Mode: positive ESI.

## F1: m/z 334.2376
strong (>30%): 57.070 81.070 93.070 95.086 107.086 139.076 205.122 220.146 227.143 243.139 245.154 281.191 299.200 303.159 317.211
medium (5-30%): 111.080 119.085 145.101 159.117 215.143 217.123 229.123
Ion C20H32NO3+, likely [M+NH4]+ of C20H28O3; structure open. Estimated probability 0.99. Retention 4.1 min.
Assigned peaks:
- 57.070 C4H9+
- 81.070 C6H9+
- 93.070 C7H9+
- 95.086 C7H11+
- 107.086 C8H11+
- 111.080 C7H11O+
- 119.085 C9H11+
- 139.076 C8H11O2+
- 145.101 C11H13+
- 159.117 C12H15+
- 205.122 C13H17O2+
- 215.143 C15H19O+
- 217.123 C14H17O2+
- 220.146 C14H20O2+•
- 245.154 C16H21O2+ (loss of C4H11NO)
- 281.191 C20H25O+ (loss of 2 H2O + NH3)
- 299.200 C20H27O2+ (loss of H2O + NH3)
- 317.211 C20H29O3+ (loss of NH3)

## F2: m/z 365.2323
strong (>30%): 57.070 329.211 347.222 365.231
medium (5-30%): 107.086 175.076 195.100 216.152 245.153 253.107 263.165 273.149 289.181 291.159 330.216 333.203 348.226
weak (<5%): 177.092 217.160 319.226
The ion is C21H33O5+. Estimated probability 0.93. Retention 4.0 min.
Assigned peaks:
- 57.070 C4H9+
- 107.086 C8H11+
- 175.076 C11H11O2+
- 177.092 C11H13O2+
- 245.153 C16H21O2+
- 253.107 C13H17O5+
- 263.165 C16H23O3+
- 289.181 C18H25O3+ (loss of C3H8O2)
- 291.159 C17H23O4+ (loss of C4H10O)
- 329.211 C21H29O3+ (loss of 2 H2O)
- 347.222 C21H31O4+ (loss of H2O)
- 365.231 precursor

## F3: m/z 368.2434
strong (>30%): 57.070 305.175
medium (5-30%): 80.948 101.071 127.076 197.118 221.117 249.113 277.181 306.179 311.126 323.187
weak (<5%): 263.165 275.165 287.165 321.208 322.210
Ion C20H34NO5+, likely [M+NH4]+ of C20H30O5; structure open. Estimated probability 0.93. Retention 4.0 min.
Assigned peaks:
- 57.070 C4H9+
- 127.076 C7H11O2+
- 197.118 C11H17O3+
- 221.117 C13H17O3+
- 277.181 C17H25O3+ (loss of C3H9NO2)
- 305.175 C18H25O4+ (loss of C2H9NO)
- 323.187 C18H27O5+ (loss of C2H7N)

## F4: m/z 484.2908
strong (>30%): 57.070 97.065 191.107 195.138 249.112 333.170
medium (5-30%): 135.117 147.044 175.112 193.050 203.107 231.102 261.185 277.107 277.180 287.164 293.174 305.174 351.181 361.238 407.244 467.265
Ion C25H42NO8+, likely [M+NH4]+ of C25H38O8; structure open. Estimated probability 0.98. Retention 4.0 min.
Assigned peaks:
- 57.070 C4H9+
- 97.065 C6H9O+
- 135.117 C10H15+
- 147.044 C9H7O2+
- 175.112 C12H15O+
- 191.107 C12H15O2+
- 193.050 C10H9O4+
- 195.138 C12H19O2+
- 203.107 C13H15O2+
- 231.102 C14H15O3+
- 249.112 C14H17O4+
- 261.185 C17H25O2+
- 277.180 C17H25O3+
- 293.174 C17H25O4+
- 305.174 C18H25O4+
- 351.181 C19H27O6+
- 361.238 C22H33O4+
- 407.244 C23H35O6+ (loss of C2H7NO2)
- 467.265 C25H39O8+ (loss of NH3)

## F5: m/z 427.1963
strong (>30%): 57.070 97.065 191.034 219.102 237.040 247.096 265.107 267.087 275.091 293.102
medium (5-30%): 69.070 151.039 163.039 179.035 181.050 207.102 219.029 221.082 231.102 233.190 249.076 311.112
Ion formula probably C21H31O9+. Estimated probability 0.84. Retention 4.1 min.
Assigned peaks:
- 57.070 C4H9+
- 69.070 C5H9+
- 97.065 C6H9O+
- 151.039 C8H7O3+
- 163.039 C9H7O3+
- 179.035 C9H7O4+
- 181.050 C9H9O4+
- 191.034 C10H7O4+
- 207.102 C12H15O3+
- 219.029 C11H7O5+
- 219.102 C13H15O3+
- 221.082 C12H13O4+
- 231.102 C14H15O3+
- 233.190 C16H25O+
- 237.040 C11H9O6+
- 247.096 C14H15O4+
- 249.076 C13H13O5+
- 265.107 C14H17O5+
- 267.087 C13H15O6+
- 293.102 C15H17O6+
- 311.112 C15H19O7+

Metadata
Source given for the study: environmental samples
Acquired on: Q Exactive
Study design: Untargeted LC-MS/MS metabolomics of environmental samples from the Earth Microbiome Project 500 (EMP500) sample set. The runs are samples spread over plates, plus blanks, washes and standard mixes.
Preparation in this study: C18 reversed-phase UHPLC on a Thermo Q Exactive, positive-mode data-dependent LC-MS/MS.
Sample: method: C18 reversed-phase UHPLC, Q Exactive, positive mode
Dataset: EMP 500 Metabolomics
Repository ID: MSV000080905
